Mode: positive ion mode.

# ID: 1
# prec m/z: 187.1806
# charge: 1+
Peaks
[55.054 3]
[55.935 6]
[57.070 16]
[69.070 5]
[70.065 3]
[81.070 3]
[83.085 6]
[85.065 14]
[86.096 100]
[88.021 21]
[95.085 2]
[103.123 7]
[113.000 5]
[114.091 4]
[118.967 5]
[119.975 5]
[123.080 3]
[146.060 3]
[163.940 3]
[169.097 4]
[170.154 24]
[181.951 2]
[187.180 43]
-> Ion C10H23N2O+, likely [M+H]+ of C10H22N2O; structure open. Retention 196 s.
Annotated peaks: 57.070: C4H9+ | 69.070: C5H9+ | 83.085: C6H11+ | 85.065: C5H9O+ | 86.096: C5H12N+ | 103.123: C5H15N2+ | 114.091: C6H12NO+ | 170.154: C10H20NO+ | 187.180: precursor

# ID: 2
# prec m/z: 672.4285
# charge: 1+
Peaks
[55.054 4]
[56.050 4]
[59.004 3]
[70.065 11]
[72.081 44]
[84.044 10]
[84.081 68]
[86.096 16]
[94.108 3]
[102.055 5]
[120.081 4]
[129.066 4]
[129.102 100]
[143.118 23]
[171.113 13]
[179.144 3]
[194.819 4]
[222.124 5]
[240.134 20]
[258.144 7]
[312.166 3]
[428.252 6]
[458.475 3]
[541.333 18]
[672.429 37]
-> Ion C31H58N7O9+, likely [M+H]+ of C31H57N7O9; structure open. Retention 232 s.
Annotated peaks: 56.050: C3H6N+ | 70.065: C4H8N+ | 72.081: C4H10N+ | 84.044: C4H6NO+ | 84.081: C5H10N+ | 86.096: C5H12N+ | 102.055: C4H8NO2+ | 129.066: C5H9N2O2+ | 129.102: C6H13N2O+ | 143.118: C7H15N2O+ | 171.113: C8H15N2O2+ | 222.124: C11H16N3O2+ | 240.134: C11H18N3O3+ | 258.144: C11H20N3O4+ | 541.333: C25H45N6O7+ | 672.429: precursor

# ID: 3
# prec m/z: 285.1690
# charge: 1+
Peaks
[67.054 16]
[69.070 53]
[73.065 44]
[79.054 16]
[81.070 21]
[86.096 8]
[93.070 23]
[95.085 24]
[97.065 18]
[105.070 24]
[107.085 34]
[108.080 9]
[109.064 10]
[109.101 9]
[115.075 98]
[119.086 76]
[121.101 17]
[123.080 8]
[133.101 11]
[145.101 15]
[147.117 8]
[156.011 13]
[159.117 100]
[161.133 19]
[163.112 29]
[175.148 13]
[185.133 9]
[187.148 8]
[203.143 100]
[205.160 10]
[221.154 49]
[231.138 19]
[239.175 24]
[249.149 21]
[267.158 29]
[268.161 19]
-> The ion is C15H25O5+. Retention 253 s.
Annotated peaks: 67.054: C5H7+ | 69.070: C5H9+ | 73.065: C4H9O+ | 79.054: C6H7+ | 81.070: C6H9+ | 93.070: C7H9+ | 95.085: C7H11+ | 97.065: C6H9O+ | 105.070: C8H9+ | 107.085: C8H11+ | 109.064: C7H9O+ | 109.101: C8H13+ | 115.075: C6H11O2+ | 119.086: C9H11+ | 121.101: C9H13+ | 123.080: C8H11O+ | 133.101: C10H13+ | 145.101: C11H13+ | 147.117: C11H15+ | 159.117: C12H15+ | 161.133: C12H17+ | 163.112: C11H15O+ | 175.148: C13H19+ | 185.133: C14H17+ | 187.148: C14H19+ | 203.143: C14H19O+ | 221.154: C14H21O2+ | 231.138: C15H19O2+ | 249.149: C15H21O3+ | 267.158: C15H23O4+

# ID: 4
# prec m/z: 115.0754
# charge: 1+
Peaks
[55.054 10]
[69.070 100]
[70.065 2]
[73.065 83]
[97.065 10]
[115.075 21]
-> The ion is C6H11O2+. Class: Lactones. May be an in-source fragment of scan 3. Retention 254 s.
Annotated peaks: 55.054: C4H7+ | 69.070: C5H9+ | 73.065: C4H9O+ | 97.065: C6H9O+ | 115.075: precursor

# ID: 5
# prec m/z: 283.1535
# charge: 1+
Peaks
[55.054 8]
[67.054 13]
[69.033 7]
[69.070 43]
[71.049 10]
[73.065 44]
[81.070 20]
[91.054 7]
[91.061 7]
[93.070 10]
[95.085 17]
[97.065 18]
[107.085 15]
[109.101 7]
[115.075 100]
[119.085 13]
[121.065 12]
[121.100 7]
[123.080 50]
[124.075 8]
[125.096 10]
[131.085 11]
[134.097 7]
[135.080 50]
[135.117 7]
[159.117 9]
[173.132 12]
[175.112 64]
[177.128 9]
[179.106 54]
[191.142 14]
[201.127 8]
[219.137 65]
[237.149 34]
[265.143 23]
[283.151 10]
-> The ion is C15H23O5+. Retention 255 s.
Annotated peaks: 55.054: C4H7+ | 67.054: C5H7+ | 69.033: C4H5O+ | 69.070: C5H9+ | 71.049: C4H7O+ | 73.065: C4H9O+ | 81.070: C6H9+ | 91.054: C7H7+ | 93.070: C7H9+ | 95.085: C7H11+ | 97.065: C6H9O+ | 107.085: C8H11+ | 109.101: C8H13+ | 115.075: C6H11O2+ | 119.085: C9H11+ | 121.065: C8H9O+ | 121.100: C9H13+ | 123.080: C8H11O+ | 125.096: C8H13O+ | 131.085: C10H11+ | 135.080: C9H11O+ | 135.117: C10H15+ | 159.117: C12H15+ | 173.132: C13H17+ | 175.112: C12H15O+ | 177.128: C12H17O+ | 179.106: C11H15O2+ | 191.142: C13H19O+ | 201.127: C14H17O+ | 219.137: C14H19O2+ | 237.149: C14H21O3+ | 265.143: C15H21O4+ | 283.151: precursor

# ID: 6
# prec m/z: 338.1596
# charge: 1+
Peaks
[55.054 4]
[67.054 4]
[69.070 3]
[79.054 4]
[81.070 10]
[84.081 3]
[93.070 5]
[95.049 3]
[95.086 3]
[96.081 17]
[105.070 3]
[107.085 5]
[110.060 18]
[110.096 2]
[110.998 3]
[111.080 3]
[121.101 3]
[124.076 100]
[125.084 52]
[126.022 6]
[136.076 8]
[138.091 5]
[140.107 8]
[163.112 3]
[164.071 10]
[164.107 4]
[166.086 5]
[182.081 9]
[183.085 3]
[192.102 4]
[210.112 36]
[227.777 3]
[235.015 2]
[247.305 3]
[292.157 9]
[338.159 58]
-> Ion C17H24NO6+, likely [M+H]+ of C17H23NO6; structure open. Retention 279 s.
Annotated peaks: 79.054: C6H7+ | 81.070: C6H9+ | 93.070: C7H9+ | 96.081: C6H10N+ | 107.085: C8H11+ | 110.060: C6H8NO+ | 124.076: C7H10NO+ | 136.076: C8H10NO+ | 138.091: C8H12NO+ | 140.107: C8H14NO+ | 164.071: C9H10NO2+ | 166.086: C9H12NO2+ | 182.081: C9H12NO3+ | 210.112: C11H16NO3+ | 338.159: precursor

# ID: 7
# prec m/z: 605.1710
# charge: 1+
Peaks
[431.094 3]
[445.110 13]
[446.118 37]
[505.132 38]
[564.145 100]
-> Unassigned. Retention 326 s.

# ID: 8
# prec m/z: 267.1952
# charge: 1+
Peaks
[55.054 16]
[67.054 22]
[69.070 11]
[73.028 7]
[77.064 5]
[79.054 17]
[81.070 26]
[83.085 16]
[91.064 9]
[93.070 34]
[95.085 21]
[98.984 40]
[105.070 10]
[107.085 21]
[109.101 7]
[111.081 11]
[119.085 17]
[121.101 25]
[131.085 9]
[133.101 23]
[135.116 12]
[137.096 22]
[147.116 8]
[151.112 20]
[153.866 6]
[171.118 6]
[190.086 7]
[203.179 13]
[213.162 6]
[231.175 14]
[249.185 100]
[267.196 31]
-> The ion is C16H27O3+. Retention 332 s.
Chance of each structure for C16H26O3 [M+H]+: 3,4-Dimethyl-5-propyl-2-furanheptanoic acid, CCCc1oc(CCCCCCC(=O)O)c(C)c1C: 8% | 5-Butyl-2-furanoctanoic acid, CCCCc1ccc(CCCCCCCC(=O)O)o1: 5% | not listed: 87%
Annotated peaks: 55.054: C4H7+ | 67.054: C5H7+ | 69.070: C5H9+ | 73.028: C3H5O2+ | 79.054: C6H7+ | 81.070: C6H9+ | 83.085: C6H11+ | 93.070: C7H9+ | 95.085: C7H11+ | 105.070: C8H9+ | 107.085: C8H11+ | 109.101: C8H13+ | 111.081: C7H11O+ | 119.085: C9H11+ | 121.101: C9H13+ | 131.085: C10H11+ | 133.101: C10H13+ | 135.116: C10H15+ | 137.096: C9H13O+ | 147.116: C11H15+ | 151.112: C10H15O+ | 203.179: C15H23+ | 231.175: C16H23O+ | 249.185: C16H25O2+ | 267.196: precursor

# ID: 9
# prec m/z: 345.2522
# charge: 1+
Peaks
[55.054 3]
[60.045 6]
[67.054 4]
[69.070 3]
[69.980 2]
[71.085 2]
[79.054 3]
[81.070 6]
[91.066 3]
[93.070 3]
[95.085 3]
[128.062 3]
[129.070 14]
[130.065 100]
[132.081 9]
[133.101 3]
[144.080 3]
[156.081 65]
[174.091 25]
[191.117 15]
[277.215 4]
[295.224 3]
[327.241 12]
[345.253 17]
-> Ion C21H33N2O2+, likely [M+H]+ of C21H32N2O2; structure open. Class: Indoles and derivatives. Retention 414 s.
Chance of each structure for C21H32N2O2 [M+H]+: CCCCCCCCCC(=O)NC(CO)Cc1c[nH]c2ccccc12 (in silico): 21% | not listed: 79%
Annotated peaks: 60.045: C2H6NO+ | 67.054: C5H7+ | 81.070: C6H9+ | 129.070: C10H9+ | 130.065: C9H8N+ | 132.081: C9H10N+ | 156.081: C11H10N+ | 174.091: C11H12NO+ | 191.117: C11H15N2O+ | 277.215: C18H29O2+ | 345.253: precursor

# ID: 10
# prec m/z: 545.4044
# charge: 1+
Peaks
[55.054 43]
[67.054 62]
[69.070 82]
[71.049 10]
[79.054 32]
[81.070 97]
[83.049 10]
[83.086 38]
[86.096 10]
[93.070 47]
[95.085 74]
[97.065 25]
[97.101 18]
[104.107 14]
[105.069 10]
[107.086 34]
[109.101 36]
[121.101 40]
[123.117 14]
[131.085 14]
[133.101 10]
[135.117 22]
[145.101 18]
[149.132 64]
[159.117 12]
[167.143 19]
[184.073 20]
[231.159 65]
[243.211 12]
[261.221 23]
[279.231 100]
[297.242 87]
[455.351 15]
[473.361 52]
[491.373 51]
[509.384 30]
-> Ion C30H57O8+, likely [M+H]+ of C30H56O8; structure open. Class: Fatty Acyls. Retention 437 s.
Annotated peaks: 55.054: C4H7+ | 67.054: C5H7+ | 69.070: C5H9+ | 71.049: C4H7O+ | 79.054: C6H7+ | 81.070: C6H9+ | 83.049: C5H7O+ | 83.086: C6H11+ | 93.070: C7H9+ | 95.085: C7H11+ | 97.065: C6H9O+ | 97.101: C7H13+ | 105.069: C8H9+ | 107.086: C8H11+ | 109.101: C8H13+ | 121.101: C9H13+ | 123.117: C9H15+ | 131.085: C10H11+ | 133.101: C10H13+ | 135.117: C10H15+ | 145.101: C11H13+ | 149.132: C11H17+ | 159.117: C12H15+ | 167.143: C11H19O+ | 184.073: C9H12O4+• | 231.159: C12H23O4+ | 243.211: C18H27+ | 261.221: C18H29O+ | 279.231: C18H31O2+ | 297.242: C18H33O3+ | 455.351: C30H47O3+ | 473.361: C30H49O4+ | 491.373: C30H51O5+ | 509.384: C30H53O6+

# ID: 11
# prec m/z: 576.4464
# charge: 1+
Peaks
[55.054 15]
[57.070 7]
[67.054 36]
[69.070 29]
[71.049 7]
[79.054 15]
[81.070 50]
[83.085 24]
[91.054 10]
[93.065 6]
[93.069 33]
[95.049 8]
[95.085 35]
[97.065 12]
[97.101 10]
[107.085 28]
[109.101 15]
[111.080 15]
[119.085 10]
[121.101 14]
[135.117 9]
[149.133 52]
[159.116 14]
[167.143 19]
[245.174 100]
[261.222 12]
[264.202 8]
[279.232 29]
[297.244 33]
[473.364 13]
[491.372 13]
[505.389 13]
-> The ion is C31H62NO8+. Retention 477 s.
Annotated peaks: 55.054: C4H7+ | 57.070: C4H9+ | 67.054: C5H7+ | 69.070: C5H9+ | 71.049: C4H7O+ | 79.054: C6H7+ | 81.070: C6H9+ | 83.085: C6H11+ | 91.054: C7H7+ | 93.069: C7H9+ | 95.049: C6H7O+ | 95.085: C7H11+ | 97.065: C6H9O+ | 97.101: C7H13+ | 107.085: C8H11+ | 109.101: C8H13+ | 111.080: C7H11O+ | 119.085: C9H11+ | 121.101: C9H13+ | 135.117: C10H15+ | 149.133: C11H17+ | 159.116: C12H15+ | 167.143: C11H19O+ | 245.174: C13H25O4+ | 261.222: C18H29O+ | 279.232: C18H31O2+ | 297.244: C21H31N+• | 473.364: C30H49O4+ | 491.372: C30H51O5+ | 505.389: C31H53O5+

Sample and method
Species: Mus musculus
Acquired on: Q Exactive
Study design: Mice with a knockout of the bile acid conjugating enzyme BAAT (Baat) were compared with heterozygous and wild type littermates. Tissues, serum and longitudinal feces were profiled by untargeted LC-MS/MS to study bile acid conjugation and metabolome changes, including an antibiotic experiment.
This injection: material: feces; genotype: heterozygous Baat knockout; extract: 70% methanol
Title: BAAT knockout mouse metabolome
MassIVE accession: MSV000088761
